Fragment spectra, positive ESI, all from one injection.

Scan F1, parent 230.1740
MZ = 69.070; intensity = 20 / MZ = 81.070; intensity = 27 / MZ = 83.086; intensity = 41; label = C6H11+ / MZ = 149.132; intensity = 165; label = C11H17+ (loss of CH7NO3) / MZ = 159.116; intensity = 35 / MZ = 166.158; intensity = 170; label = C11H20N+ (loss of CH2O2 + H2O) / MZ = 167.142; intensity = 107; label = C11H19O+ (loss of CH5NO2) / MZ = 177.127; intensity = 25 / MZ = 184.169; intensity = 92; label = C11H22NO+ (loss of CH2O2) / MZ = 194.153; intensity = 61; label = C12H20NO+ (loss of 2 H2O) / MZ = 212.164; intensity = 999; label = C12H22NO2+ (loss of H2O) / MZ = 213.148; intensity = 35
What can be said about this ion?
C12H24NO3+; most likely C12H23NO3 as [M+H]+. No structure assigned. Estimated probability 0.98. tR 797 s.
Ranked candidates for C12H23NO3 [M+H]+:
- 12-amino-12-oxododecanoic acid, NC(=O)CCCCCCCCCCC(=O)O (in silico) (0.21)
- none of these (0.79)

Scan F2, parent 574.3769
MZ = 55.055; intensity = 44; label = C4H7+ / MZ = 57.070; intensity = 98; label = C4H9+ / MZ = 59.050; intensity = 48; label = C3H7O+ / MZ = 73.065; intensity = 47; label = C4H9O+ / MZ = 83.086; intensity = 47; label = C6H11+ / MZ = 87.044; intensity = 136; label = C4H7O2+ / MZ = 89.060; intensity = 654; label = C4H9O2+ / MZ = 101.096; intensity = 310; label = C6H13O+ / MZ = 103.039; intensity = 999; label = C4H7O3+ / MZ = 103.075; intensity = 122; label = C5H11O2+ / MZ = 117.091; intensity = 97; label = C6H13O2+ / MZ = 131.070; intensity = 45; label = C6H11O3+ / MZ = 133.086; intensity = 203; label = C6H13O3+ / MZ = 145.122; intensity = 234; label = C8H17O2+ / MZ = 147.065; intensity = 117; label = C6H11O4+ / MZ = 177.112; intensity = 27 / MZ = 189.148; intensity = 35 / MZ = 207.122; intensity = 26
What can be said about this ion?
C26H56NO12+; most likely C26H52O12 as [M+NH4]+. No structure assigned. Estimated probability 1.00. tR 801 s.
Ranked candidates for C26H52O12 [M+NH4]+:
- CCOCCOCCOCCOCCOCCOCCOCCOCCOCCOCC(=O)OC(C)(C)C (0.10)
- CCCCOCCOCCOCCOCCOCCOCCOCCOCCOCCOCC(=O)OCC (in silico) (0.08)
- CCCCCCOCCOCCOCCOCCOCCOCCOCCOCCOCCOCC(=O)O (0.05)
- none of these (0.77)

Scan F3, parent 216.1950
MZ = 55.055; intensity = 82; label = C4H7+ / MZ = 57.070; intensity = 101; label = C4H9+ / MZ = 69.070; intensity = 184; label = C5H9+ / MZ = 81.070; intensity = 220; label = C6H9+ / MZ = 83.086; intensity = 339; label = C6H11+ / MZ = 95.086; intensity = 169; label = C7H11+ / MZ = 97.065; intensity = 131; label = C6H9O+ / MZ = 97.101; intensity = 346; label = C7H13+ / MZ = 107.085; intensity = 255; label = C8H11+ / MZ = 109.101; intensity = 117; label = C8H13+ / MZ = 111.080; intensity = 163; label = C7H11O+ / MZ = 121.101; intensity = 180; label = C9H13+ (loss of C3H13NO2) / MZ = 123.117; intensity = 78; label = C9H15+ (loss of C3H11NO2) / MZ = 125.096; intensity = 182 / MZ = 163.147; intensity = 999; label = C12H19+ (loss of 2 H2O + NH3) / MZ = 181.158; intensity = 517; label = C12H21O+ (loss of H2O + NH3) / MZ = 192.977; intensity = 101 / MZ = 198.184; intensity = 241; label = C12H24NO+ (loss of H2O)
Annotation?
Ion formula C12H26NO2+; adduct and structure open. Estimated probability 1.00. tR 805 s.

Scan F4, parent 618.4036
MZ = 55.055; intensity = 54; label = C4H7+ / MZ = 73.065; intensity = 60; label = C4H9O+ / MZ = 77.975; intensity = 32 / MZ = 83.940; intensity = 35 / MZ = 87.044; intensity = 65; label = C4H7O2+ / MZ = 89.060; intensity = 619; label = C4H9O2+ / MZ = 101.096; intensity = 81; label = C6H13O+ / MZ = 103.039; intensity = 999; label = C4H7O3+ / MZ = 103.075; intensity = 53; label = C5H11O2+ / MZ = 117.091; intensity = 61; label = C6H13O2+ / MZ = 133.086; intensity = 164; label = C6H13O3+ / MZ = 145.122; intensity = 90; label = C8H17O2+ / MZ = 147.065; intensity = 44; label = C6H11O4+ / MZ = 199.958; intensity = 35 / MZ = 333.356; intensity = 35 / MZ = 603.300; intensity = 38
What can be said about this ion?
C28H60NO13+; most likely C28H56O13 as [M+NH4]+. No structure assigned. Estimated probability 0.99. tR 806 s.
Ranked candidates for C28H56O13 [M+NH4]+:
- CCOCCOCCOCCOCCOCCOCCOCCOCCOCCOCCOCC(=O)OC(C)(C)C (0.05)
- CCCCOCCOCCOCCOCCOCCOCCOCCOCCOCCOCCOCCOC(C)=O (0.04)
- CCCCCCOCCOCCOCCOCCOCCOCCOCCOCCOCCOCCOCC(=O)O (0.03)
- none of these (0.88)

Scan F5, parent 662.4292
MZ = 67.902; intensity = 78 / MZ = 67.906; intensity = 86 / MZ = 87.044; intensity = 58; label = C4H7O2+ / MZ = 89.060; intensity = 701; label = C4H9O2+ / MZ = 101.096; intensity = 97; label = C6H13O+ / MZ = 103.039; intensity = 999; label = C4H7O3+ / MZ = 117.091; intensity = 67; label = C6H13O2+ / MZ = 133.085; intensity = 116; label = C6H13O3+ / MZ = 145.122; intensity = 94; label = C8H17O2+ / MZ = 178.871; intensity = 49 / MZ = 229.807; intensity = 60 / MZ = 242.251; intensity = 55 / MZ = 279.859; intensity = 57 / MZ = 393.213; intensity = 61 / MZ = 427.957; intensity = 52 / MZ = 592.727; intensity = 56 / MZ = 622.685; intensity = 67
Which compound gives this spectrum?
C30H64NO14+; most likely C30H60O14 as [M+NH4]+. No structure assigned. Estimated probability 0.95. tR 811 s.
Ranked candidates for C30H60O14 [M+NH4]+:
- CCOCCOCCOCCOCCOCCOCCOCCOCCOCCOCCOCCOCC(=O)OC(C)(C)C (0.09)
- CCCCOCCOCCOCCOCCOCCOCCOCCOCCOCCOCCOCCOCCOC(C)=O (0.08)
- none of these (0.83)

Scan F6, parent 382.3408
MZ = 58.066; intensity = 956; label = C3H8N+ / MZ = 67.907; intensity = 70 / MZ = 74.097; intensity = 69; label = C4H12N+ / MZ = 82.065; intensity = 187; label = C5H8N+ / MZ = 84.081; intensity = 236; label = C5H10N+ / MZ = 87.044; intensity = 176; label = C4H7O2+ / MZ = 98.096; intensity = 780; label = C6H12N+ / MZ = 99.092; intensity = 999; label = C5H11N2+ / MZ = 112.111; intensity = 76; label = C7H14N+ / MZ = 123.116; intensity = 86; label = C9H15+ / MZ = 140.143; intensity = 351; label = C9H18N+ / MZ = 155.154; intensity = 889; label = C9H19N2+ / MZ = 210.184; intensity = 70 / MZ = 228.194; intensity = 68 / MZ = 281.256; intensity = 66 / MZ = 307.274; intensity = 363; label = C19H35N2O+ (loss of C3H9NO) / MZ = 364.329; intensity = 246 / MZ = 382.341; intensity = 523; label = C22H44N3O2+ (precursor)
Best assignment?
C22H44N3O2+; most likely C22H43N3O2 as [M+H]+. No structure assigned. Estimated probability 0.82. tR 823 s.
Ranked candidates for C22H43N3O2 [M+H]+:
- CC(C)(C)OC1CC(OC2CCN(CN3CCN(C(C)(C)C)CC3)CC2)C1 (0.33)
- CC1(C)CC(NCCCC(=O)OC2CC(C)(C)NC(C)(C)C2)CC(C)(C)N1 (0.07)
- CCC(NC1CC(C)(C)NC(C)(C)C1)C(=O)OC1CC(C)(C)NC(C)(C)C1 (0.05)
- none of these (0.55)

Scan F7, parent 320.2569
MZ = 58.065; intensity = 14; label = C3H8N+ / MZ = 61.938; intensity = 5 / MZ = 91.054; intensity = 139; label = C7H7+ / MZ = 114.091; intensity = 8; label = C6H12NO+ / MZ = 228.195; intensity = 160; label = C13H26NO2+ (loss of C7H8) / MZ = 320.257; intensity = 999; label = C20H34NO2+ (precursor)
Annotation?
C20H34NO2+; most likely C20H34NO2 as [M]+. No structure assigned. Estimated probability 0.94. tR 827 s.
Ranked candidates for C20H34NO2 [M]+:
- C[N+](C)(CCCCCCCCCCC(=O)O)Cc1ccccc1 (in silico) (0.17)
- none of these (0.83)

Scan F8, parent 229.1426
MZ = 81.070; intensity = 130; label = C6H9+ / MZ = 91.054; intensity = 36; label = C7H7+ / MZ = 95.085; intensity = 29; label = C7H11+ / MZ = 97.065; intensity = 32; label = C6H9O+ / MZ = 105.070; intensity = 69; label = C8H9+ / MZ = 107.086; intensity = 28; label = C8H11+ / MZ = 119.085; intensity = 57; label = C9H11+ / MZ = 121.101; intensity = 71; label = C9H13+ / MZ = 123.116; intensity = 160; label = C9H15+ / MZ = 133.101; intensity = 33; label = C10H13+ (loss of C2H8O4) / MZ = 147.116; intensity = 869; label = C11H15+ (loss of CH6O4) / MZ = 157.101; intensity = 109; label = C12H13+ (loss of H8O4) / MZ = 165.127; intensity = 481; label = C11H17O+ (loss of CH2O2 + H2O) / MZ = 175.111; intensity = 189; label = C12H15O+ (loss of 3 H2O) / MZ = 183.138; intensity = 26; label = C11H19O2+ (loss of CH2O2) / MZ = 193.121; intensity = 109 / MZ = 211.131; intensity = 37 / MZ = 229.142; intensity = 999; label = C12H21O4+ (precursor)
Identity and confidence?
Tentative: FA 12:2;O2 (C12H20O4, [M+H]+). tR 833 s.

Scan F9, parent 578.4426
MZ = 57.070; intensity = 24 / MZ = 81.070; intensity = 23 / MZ = 83.086; intensity = 22 / MZ = 95.086; intensity = 38 / MZ = 109.101; intensity = 35 / MZ = 124.006; intensity = 212; label = C2H6NO3S+ / MZ = 238.252; intensity = 31 / MZ = 320.224; intensity = 999; label = C16H34NO3S+ / MZ = 338.234; intensity = 420; label = C16H36NO4S+ / MZ = 542.421; intensity = 117; label = C31H60NO4S+ (loss of 2 H2O) / MZ = 560.432; intensity = 39
What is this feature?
C31H64NO6S+; most likely C31H63NO6S as [M+H]+. No structure assigned. Estimated probability 0.99. tR 848 s.
Ranked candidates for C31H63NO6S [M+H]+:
- CCCCCCCCCCCCCC(O)C(=O)NC(CS(=O)(=O)O)C(O)CCCCCCCCCCCCC (0.12)
- CC(C)CCCCCCCCCCC(O)C(=O)NC(CS(=O)(=O)O)C(O)CCCCCCCCCCC(C)C (in silico) (0.08)
- none of these (0.80)

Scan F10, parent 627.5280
MZ = 67.911; intensity = 20 / MZ = 70.065; intensity = 208; label = C4H8N+ / MZ = 115.086; intensity = 999; label = C5H11N2O+ / MZ = 116.070; intensity = 68; label = C5H10NO2+ / MZ = 333.289; intensity = 85; label = C21H37N2O+ / MZ = 351.299; intensity = 199; label = C21H39N2O2+ / MZ = 352.283; intensity = 120; label = C21H38NO3+ / MZ = 369.310; intensity = 69; label = C21H41N2O3+
Which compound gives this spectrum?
C36H71N2O6+; most likely C36H70N2O6 as [M+H]+. No structure assigned. Estimated probability 0.92. tR 849 s.

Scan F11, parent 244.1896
MZ = 81.070; intensity = 47; label = C6H9+ / MZ = 83.086; intensity = 31 / MZ = 95.086; intensity = 29 / MZ = 97.101; intensity = 26 / MZ = 107.085; intensity = 25 / MZ = 121.101; intensity = 23 / MZ = 163.147; intensity = 145; label = C12H19+ (loss of CH7NO3) / MZ = 173.132; intensity = 47; label = C13H17+ (loss of H9NO3) / MZ = 180.174; intensity = 253; label = C12H22N+ (loss of CH2O2 + H2O) / MZ = 181.158; intensity = 78; label = C12H21O+ (loss of CH5NO2) / MZ = 190.158; intensity = 21 / MZ = 198.185; intensity = 88; label = C12H24NO+ (loss of CH2O2) / MZ = 208.168; intensity = 70; label = C13H22NO+ (loss of 2 H2O) / MZ = 226.179; intensity = 999; label = C13H24NO2+ (loss of H2O) / MZ = 227.163; intensity = 34
Identity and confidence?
C13H26NO3+; most likely C13H25NO3 as [M+H]+. No structure assigned. Class: Fatty Acyls. Estimated probability 0.98. tR 854 s.
Ranked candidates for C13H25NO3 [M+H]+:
- 13-amino-13-oxotridecanoic acid, NC(=O)CCCCCCCCCCCC(=O)O (in silico) (0.21)
- none of these (0.79)

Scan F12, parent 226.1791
MZ = 57.070; intensity = 62; label = C4H9+ / MZ = 67.055; intensity = 64; label = C5H7+ / MZ = 81.070; intensity = 213; label = C6H9+ / MZ = 83.086; intensity = 191; label = C6H11+ / MZ = 93.070; intensity = 60; label = C7H9+ / MZ = 95.086; intensity = 157; label = C7H11+ / MZ = 97.101; intensity = 143; label = C7H13+ / MZ = 107.085; intensity = 120; label = C8H11+ / MZ = 111.080; intensity = 67; label = C7H11O+ / MZ = 121.101; intensity = 118; label = C9H13+ / MZ = 124.112; intensity = 66; label = C8H14N+ / MZ = 163.147; intensity = 422; label = C12H19+ (loss of CH5NO2) / MZ = 173.132; intensity = 117; label = C13H17+ (loss of 2 H2O + NH3) / MZ = 180.174; intensity = 802; label = C12H22N+ (loss of CH2O2) / MZ = 181.158; intensity = 174; label = C12H21O+ (loss of CH3NO) / MZ = 198.184; intensity = 149; label = C12H24NO+ (loss of CO) / MZ = 208.168; intensity = 91; label = C13H22NO+ (loss of H2O) / MZ = 226.179; intensity = 999; label = C13H24NO2+ (precursor)
Annotation?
Ion formula C13H24NO2+; adduct and structure open. Estimated probability 1.00. tR 855 s.

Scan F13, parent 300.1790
MZ = 58.066; intensity = 156; label = C3H8N+ / MZ = 67.908; intensity = 34 / MZ = 69.070; intensity = 27 / MZ = 74.097; intensity = 42; label = C4H12N+ / MZ = 74.974; intensity = 22 / MZ = 81.070; intensity = 25 / MZ = 86.060; intensity = 803; label = C4H8NO+ / MZ = 100.076; intensity = 99; label = C5H10NO+ / MZ = 112.076; intensity = 171; label = C6H10NO+ / MZ = 123.076; intensity = 27 / MZ = 123.116; intensity = 999; label = C9H15+ / MZ = 168.138; intensity = 315; label = C10H18NO+ / MZ = 177.957; intensity = 23 / MZ = 282.013; intensity = 26 / MZ = 286.088; intensity = 26 / MZ = 300.182; intensity = 25; label = C15H26NO5+ (precursor)
Identity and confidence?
Ion formula C15H26NO5+; adduct and structure open. Estimated probability 1.00. tR 856 s.

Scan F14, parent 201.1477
MZ = 67.055; intensity = 90; label = C5H7+ / MZ = 71.049; intensity = 132; label = C4H7O+ / MZ = 73.065; intensity = 153; label = C4H9O+ / MZ = 81.070; intensity = 685; label = C6H9+ / MZ = 83.086; intensity = 400; label = C6H11+ / MZ = 95.086; intensity = 654; label = C7H11+ / MZ = 97.101; intensity = 255; label = C7H13+ / MZ = 105.070; intensity = 140; label = C8H9+ (loss of C3H12O3) / MZ = 107.085; intensity = 284; label = C8H11+ (loss of C3H10O3) / MZ = 121.101; intensity = 114; label = C9H13+ (loss of C2H8O3) / MZ = 128.951; intensity = 85 / MZ = 137.132; intensity = 999; label = C10H17+ (loss of CH2O2 + H2O) / MZ = 147.116; intensity = 547; label = C11H15+ (loss of 3 H2O) / MZ = 155.143; intensity = 178; label = C10H19O+ (loss of CH2O2) / MZ = 155.974; intensity = 88 / MZ = 165.126; intensity = 98; label = C11H17O+ (loss of 2 H2O) / MZ = 183.137; intensity = 107; label = C11H19O2+ (loss of H2O) / MZ = 201.148; intensity = 969; label = C11H21O3+ (precursor)
What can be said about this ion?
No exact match. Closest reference: Brassylic acid, O=C(O)CCCCCCCCCCCC(=O)O ([M+H-H2O]+ 227.1642), shifted by -26.0157 (-C2H2). Ion formula C11H21O3+. Treat the relationship as a lead only. tR 865 s.

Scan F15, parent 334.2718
MZ = 58.066; intensity = 39; label = C3H8N+ / MZ = 60.058; intensity = 8 / MZ = 67.911; intensity = 12 / MZ = 91.054; intensity = 136; label = C7H7+ / MZ = 180.996; intensity = 8 / MZ = 242.211; intensity = 176; label = C14H28NO2+ (loss of C7H8) / MZ = 334.272; intensity = 999; label = C21H36NO2+ (precursor)
What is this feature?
C21H36NO2+; most likely C21H36NO2 as [M]+. No structure assigned. Estimated probability 0.98. tR 872 s.
Ranked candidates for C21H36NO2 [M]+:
- C[N+](C)(CCCCCCCCCCCC(=O)O)Cc1ccccc1 (in silico) (0.20)
- none of these (0.80)

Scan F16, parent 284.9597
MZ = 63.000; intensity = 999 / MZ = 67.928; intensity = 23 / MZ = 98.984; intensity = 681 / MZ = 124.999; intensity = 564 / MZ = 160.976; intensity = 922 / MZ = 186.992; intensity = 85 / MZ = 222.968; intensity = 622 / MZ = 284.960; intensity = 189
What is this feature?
Neutral formula C6H12Cl3O4P ([M+H]+); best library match Tris(2-chloroethyl) phosphate, SMILES O=P(OCCCl)(OCCCl)OCCCl. Regioisomers cannot be ruled out by MS2. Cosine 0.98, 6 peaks. tR 877 s.

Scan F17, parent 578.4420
MZ = 66.902; intensity = 116 / MZ = 74.097; intensity = 29 / MZ = 80.999; intensity = 20 / MZ = 81.070; intensity = 24 / MZ = 95.085; intensity = 23 / MZ = 97.101; intensity = 26 / MZ = 109.101; intensity = 39 / MZ = 124.006; intensity = 209; label = C2H6NO3S+ / MZ = 238.252; intensity = 33 / MZ = 304.033; intensity = 20 / MZ = 320.224; intensity = 999; label = C16H34NO3S+ / MZ = 338.234; intensity = 455 / MZ = 362.230; intensity = 27 / MZ = 542.419; intensity = 101 / MZ = 560.430; intensity = 75
Which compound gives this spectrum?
C31H64NO6S+; most likely C31H63NO6S as [M+H]+. No structure assigned. Estimated probability 0.97. tR 880 s.
Ranked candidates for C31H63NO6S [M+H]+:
- CCCCCCCCCCCCCC(O)C(=O)NC(CS(=O)(=O)O)C(O)CCCCCCCCCCCCC (0.12)
- CC(C)CCCCCCCCCCC(O)C(=O)NC(CS(=O)(=O)O)C(O)CCCCCCCCCCC(C)C (in silico) (0.08)
- none of these (0.80)

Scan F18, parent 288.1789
MZ = 58.066; intensity = 112; label = C3H8N+ / MZ = 72.081; intensity = 63; label = C4H10N+ / MZ = 74.060; intensity = 999; label = C3H8NO+ / MZ = 100.075; intensity = 136; label = C5H10NO+ / MZ = 123.117; intensity = 81; label = C9H15+ / MZ = 156.138; intensity = 199; label = C9H18NO+ / MZ = 288.179; intensity = 549; label = C14H26NO5+ (precursor)
Annotation?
C14H26NO5+; most likely C14H25NO5 as [M+H]+. No structure assigned. Estimated probability 0.99. tR 896 s.
Ranked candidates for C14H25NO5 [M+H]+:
- COC(=O)CCC(=O)OC1CC(C)(C)N(O)C(C)(C)C1 (0.16)
- CC1(C)CC(OC(=O)CCCC(=O)O)CC(C)(C)N1O (in silico) (0.11)
- CC(CC(=O)O)C(=O)OC1CC(C)(C)N(O)C(C)(C)C1 (0.04)
- none of these (0.69)

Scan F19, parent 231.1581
MZ = 67.055; intensity = 42; label = C5H7+ / MZ = 69.070; intensity = 133; label = C5H9+ / MZ = 81.070; intensity = 184; label = C6H9+ / MZ = 83.086; intensity = 214; label = C6H11+ / MZ = 93.070; intensity = 177; label = C7H9+ / MZ = 95.086; intensity = 127; label = C7H11+ / MZ = 97.065; intensity = 153; label = C6H9O+ / MZ = 107.085; intensity = 102; label = C8H11+ / MZ = 109.101; intensity = 55; label = C8H13+ / MZ = 111.080; intensity = 132; label = C7H11O+ / MZ = 125.096; intensity = 56; label = C8H13O+ / MZ = 135.116; intensity = 55; label = C10H15+ (loss of C2H8O4) / MZ = 149.132; intensity = 999; label = C11H17+ (loss of CH6O4) / MZ = 159.116; intensity = 146; label = C12H15+ (loss of H8O4) / MZ = 167.142; intensity = 562; label = C11H19O+ (loss of CH2O2 + H2O) / MZ = 185.208; intensity = 305 / MZ = 195.137; intensity = 115; label = C12H19O2+ (loss of 2 H2O) / MZ = 231.158; intensity = 402; label = C12H23O4+ (precursor)
What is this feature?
C12H23O4+; most likely C12H22O4 as [M+H]+. No structure assigned. Estimated probability 0.96. tR 901 s.
Ranked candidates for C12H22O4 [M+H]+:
- Dodecanedioic acid, O=C(O)CCCCCCCCCCC(=O)O (0.39)
- none of these (0.61)

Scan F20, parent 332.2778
MZ = 60.045; intensity = 20 / MZ = 74.097; intensity = 44; label = C4H12N+ / MZ = 81.966; intensity = 11 / MZ = 98.984; intensity = 110 / MZ = 194.992; intensity = 12 / MZ = 210.220; intensity = 14 / MZ = 260.236; intensity = 12 / MZ = 270.241; intensity = 20 / MZ = 278.247; intensity = 49; label = C18H32NO+ (loss of 3 H2O) / MZ = 296.258; intensity = 238; label = C18H34NO2+ (loss of 2 H2O) / MZ = 308.898; intensity = 24 / MZ = 314.268; intensity = 541; label = C18H36NO3+ (loss of H2O) / MZ = 332.278; intensity = 999; label = C18H38NO4+ (precursor)
Annotation?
C18H38NO4+; most likely C18H37NO4 as [M+H]+. No structure assigned. Estimated probability 0.97. tR 909 s.
Ranked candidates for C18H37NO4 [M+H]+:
- CCCCCCCCCCCCC(O)C1NC(CO)C(O)C1O (0.21)
- batzellaside A, CCCCCCCCCCC(O)CC1CC(O)C(O)C(CO)N1 (0.18)
- 1-dodecyl-2-(hydroxymethyl)piperidine-3,4,5-triol, CCCCCCCCCCCCN1CC(O)C(O)C(O)C1CO (0.07)
- CCCCCCCCCCC(O)CC1NC(CO)C(O)CC1O (in silico) (0.03)
- none of these (0.51)

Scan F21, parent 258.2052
MZ = 67.955; intensity = 35 / MZ = 81.070; intensity = 40 / MZ = 85.946; intensity = 36 / MZ = 95.085; intensity = 150; label = C7H11+ / MZ = 109.100; intensity = 42; label = C8H13+ / MZ = 121.101; intensity = 35 / MZ = 129.853; intensity = 38 / MZ = 130.834; intensity = 34 / MZ = 177.164; intensity = 196; label = C13H21+ (loss of CH7NO3) / MZ = 187.149; intensity = 47 / MZ = 194.190; intensity = 257; label = C13H24N+ (loss of CH2O2 + H2O) / MZ = 195.174; intensity = 50; label = C13H23O+ (loss of CH5NO2) / MZ = 212.200; intensity = 56 / MZ = 222.184; intensity = 54 / MZ = 240.195; intensity = 999; label = C14H26NO2+ (loss of H2O)
What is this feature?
C14H28NO3+; most likely C14H27NO3 as [M+H]+. No structure assigned. Estimated probability 0.96. tR 912 s.
Ranked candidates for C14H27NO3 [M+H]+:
- 14-amino-14-oxotetradecanoic acid, NC(=O)CCCCCCCCCCCCC(=O)O (in silico) (0.12)
- 14-amino-7-oxotetradecanoic acid, NCCCCCCCC(=O)CCCCCC(=O)O (0.06)
- none of these (0.82)

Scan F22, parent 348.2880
MZ = 58.066; intensity = 22; label = C3H8N+ / MZ = 91.054; intensity = 113; label = C7H7+ / MZ = 134.098; intensity = 10 / MZ = 139.901; intensity = 10 / MZ = 256.226; intensity = 148; label = C15H30NO2+ (loss of C7H8) / MZ = 335.713; intensity = 11 / MZ = 346.220; intensity = 12 / MZ = 348.288; intensity = 999; label = C22H38NO2+ (precursor)
What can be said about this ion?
C22H38NO2+; most likely C22H38NO2 as [M]+. No structure assigned. Estimated probability 0.96. tR 916 s.
Ranked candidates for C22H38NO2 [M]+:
- C[N+](C)(CCCCCCCCCCCCC(=O)O)Cc1ccccc1 (in silico) (0.16)
- Benzyl-(1-methoxycarbonyl-undecyl)-dimethyl-ammonium, CCCCCCCCCCC(C(=O)OC)[N+](C)(C)Cc1ccccc1 (0.07)
- none of these (0.77)

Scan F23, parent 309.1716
MZ = 57.070; intensity = 98; label = C4H9+ / MZ = 59.050; intensity = 126; label = C3H7O+ / MZ = 71.086; intensity = 117; label = C5H11+ / MZ = 77.006; intensity = 70; label = C2H5OS+ / MZ = 93.000; intensity = 53; label = C2H5O2S+ / MZ = 103.039; intensity = 104; label = C4H7O3+ / MZ = 121.032; intensity = 72; label = C4H9O2S+ / MZ = 151.042; intensity = 646; label = C5H11O3S+ / MZ = 179.037; intensity = 58; label = C6H11O4S+ / MZ = 197.047; intensity = 999; label = C6H13O5S+ / MZ = 309.171; intensity = 69; label = C14H29O5S+ (precursor)
Identity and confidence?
The ion is best explained as C14H29O5S+. tR 929 s.

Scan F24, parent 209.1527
MZ = 57.070; intensity = 53; label = C4H9+ / MZ = 81.070; intensity = 53; label = C6H9+ / MZ = 93.070; intensity = 130; label = C7H9+ / MZ = 95.085; intensity = 59; label = C7H11+ / MZ = 107.085; intensity = 171; label = C8H11+ / MZ = 109.101; intensity = 49; label = C8H13+ / MZ = 117.959; intensity = 98 / MZ = 121.101; intensity = 132; label = C9H13+ (loss of C4H8O2) / MZ = 133.101; intensity = 112; label = C10H13+ (loss of C3H8O2) / MZ = 135.080; intensity = 132; label = C9H11O+ (loss of C4H10O) / MZ = 135.116; intensity = 59; label = C10H15+ (loss of C3H6O2) / MZ = 149.132; intensity = 427; label = C11H17+ (loss of C2H4O2) / MZ = 151.111; intensity = 761; label = C10H15O+ (loss of C3H6O) / MZ = 153.090; intensity = 54; label = C9H13O2+ (loss of C4H8) / MZ = 163.148; intensity = 150; label = C12H19+ (loss of CH2O2) / MZ = 173.131; intensity = 120; label = C13H17+ (loss of 2 H2O) / MZ = 191.142; intensity = 460; label = C13H19O+ (loss of H2O) / MZ = 209.152; intensity = 999; label = C13H21O2+ (precursor)
What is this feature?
Ion formula C13H21O2+; adduct and structure open. Estimated probability 1.00. tR 929 s.

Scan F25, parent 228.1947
MZ = 67.055; intensity = 178; label = C5H7+ / MZ = 69.070; intensity = 227; label = C5H9+ / MZ = 81.070; intensity = 369; label = C6H9+ / MZ = 83.086; intensity = 546; label = C6H11+ / MZ = 93.070; intensity = 123; label = C7H9+ / MZ = 95.086; intensity = 999; label = C7H11+ / MZ = 97.101; intensity = 428; label = C7H13+ / MZ = 109.101; intensity = 753; label = C8H13+ / MZ = 111.080; intensity = 132; label = C7H11O+ / MZ = 119.085; intensity = 207; label = C9H11+ / MZ = 133.101; intensity = 251; label = C10H13+ (loss of C3H13NO2) / MZ = 137.096; intensity = 125 / MZ = 147.116; intensity = 125; label = C11H15+ (loss of C2H11NO2) / MZ = 151.147; intensity = 166; label = C11H19+ (loss of C2H7NO2) / MZ = 163.940; intensity = 115 / MZ = 175.147; intensity = 898; label = C13H19+ (loss of 2 H2O + NH3) / MZ = 193.158; intensity = 382; label = C13H21O+ (loss of H2O + NH3) / MZ = 211.168; intensity = 119; label = C13H23O2+ (loss of NH3)
Annotation?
Ion formula C13H26NO2+; adduct and structure open. Estimated probability 1.00. tR 929 s.

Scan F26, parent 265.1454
MZ = 57.070; intensity = 225; label = C4H9+ / MZ = 71.086; intensity = 268; label = C5H11+ / MZ = 135.010; intensity = 999; label = C4H7O3S+ / MZ = 149.990; intensity = 20 / MZ = 153.021; intensity = 877; label = C4H9O4S+ / MZ = 234.181; intensity = 21 / MZ = 265.143; intensity = 23
Which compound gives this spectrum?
C12H25O4S+; most likely C12H24O4S as [M+H]+. No structure assigned. Estimated probability 0.97. tR 933 s.

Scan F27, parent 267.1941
MZ = 59.050; intensity = 96; label = C3H7O+ / MZ = 81.070; intensity = 80; label = C6H9+ / MZ = 95.085; intensity = 84; label = C7H11+ / MZ = 133.101; intensity = 203; label = C10H13+ / MZ = 147.116; intensity = 277; label = C11H15+ / MZ = 149.132; intensity = 116; label = C11H17+ / MZ = 161.132; intensity = 119; label = C12H17+ / MZ = 163.148; intensity = 389; label = C12H19+ / MZ = 173.132; intensity = 92; label = C13H17+ (loss of C3H10O3) / MZ = 177.163; intensity = 199; label = C13H21+ (loss of C3H6O3) / MZ = 189.163; intensity = 616; label = C14H21+ (loss of C2H6O3) / MZ = 203.178; intensity = 383; label = C15H23+ (loss of CH2O2 + H2O) / MZ = 207.174; intensity = 199; label = C14H23O+ (loss of C2H4O2) / MZ = 213.163; intensity = 266; label = C16H21+ (loss of 3 H2O) / MZ = 221.189; intensity = 209; label = C15H25O+ (loss of CH2O2) / MZ = 231.173; intensity = 634; label = C16H23O+ (loss of 2 H2O) / MZ = 249.184; intensity = 999; label = C16H25O2+ (loss of H2O) / MZ = 267.195; intensity = 94; label = C16H27O3+ (precursor)
Which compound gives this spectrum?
C16H27O3+; most likely C16H26O3 as [M+H]+. No structure assigned. Estimated probability 0.94. tR 938 s.

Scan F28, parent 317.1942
MZ = 55.055; intensity = 39 / MZ = 67.920; intensity = 32 / MZ = 69.070; intensity = 55; label = C5H9+ / MZ = 81.070; intensity = 37 / MZ = 83.049; intensity = 99; label = C5H7O+ / MZ = 93.070; intensity = 35 / MZ = 97.065; intensity = 79; label = C6H9O+ / MZ = 101.060; intensity = 585; label = C5H9O2+ / MZ = 107.086; intensity = 40 / MZ = 111.044; intensity = 999; label = C6H7O2+ / MZ = 111.081; intensity = 35 / MZ = 129.054; intensity = 822; label = C6H9O3+ / MZ = 135.116; intensity = 476; label = C10H15+ / MZ = 147.065; intensity = 154; label = C6H11O4+ / MZ = 153.127; intensity = 646; label = C10H17O+ / MZ = 171.137; intensity = 202 / MZ = 281.174; intensity = 45; label = C16H25O4+ (loss of 2 H2O) / MZ = 317.191; intensity = 49
Which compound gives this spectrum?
C16H29O6+; most likely C16H28O6 as [M+H]+. No structure assigned. Estimated probability 0.96. tR 948 s.

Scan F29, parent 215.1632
MZ = 57.034; intensity = 999; label = C3H5O+ / MZ = 69.070; intensity = 164; label = C5H9+ / MZ = 73.065; intensity = 143; label = C4H9O+ / MZ = 81.070; intensity = 249; label = C6H9+ / MZ = 83.086; intensity = 87; label = C6H11+ / MZ = 85.065; intensity = 95; label = C5H9O+ / MZ = 95.086; intensity = 969; label = C7H11+ / MZ = 97.101; intensity = 271; label = C7H13+ / MZ = 107.085; intensity = 440; label = C8H11+ / MZ = 109.101; intensity = 440; label = C8H13+ / MZ = 119.085; intensity = 74; label = C9H11+ (loss of C3H12O3) / MZ = 121.101; intensity = 196; label = C9H13+ (loss of C3H10O3) / MZ = 151.147; intensity = 682; label = C11H19+ (loss of CH2O2 + H2O) / MZ = 161.132; intensity = 798; label = C12H17+ (loss of 3 H2O) / MZ = 169.158; intensity = 262; label = C11H21O+ (loss of CH2O2) / MZ = 179.142; intensity = 95; label = C12H19O+ (loss of 2 H2O) / MZ = 197.152; intensity = 83 / MZ = 215.163; intensity = 744; label = C12H23O3+ (precursor)
Annotation?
C12H23O3+; most likely C12H22O3 as [M+H]+. No structure assigned. Estimated probability 0.85. tR 950 s.

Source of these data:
Organism or sample type: Lentibacter algarum
Mass spectrometer: Q Exactive Plus
Preparation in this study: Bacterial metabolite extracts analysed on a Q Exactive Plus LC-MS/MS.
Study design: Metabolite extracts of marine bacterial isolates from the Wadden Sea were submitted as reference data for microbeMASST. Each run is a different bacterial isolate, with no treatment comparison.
Setting: Wadden Sea isolate
Material: bacterial metabolite extract
Title: microbeMASST submission MPI Bremen
Accession: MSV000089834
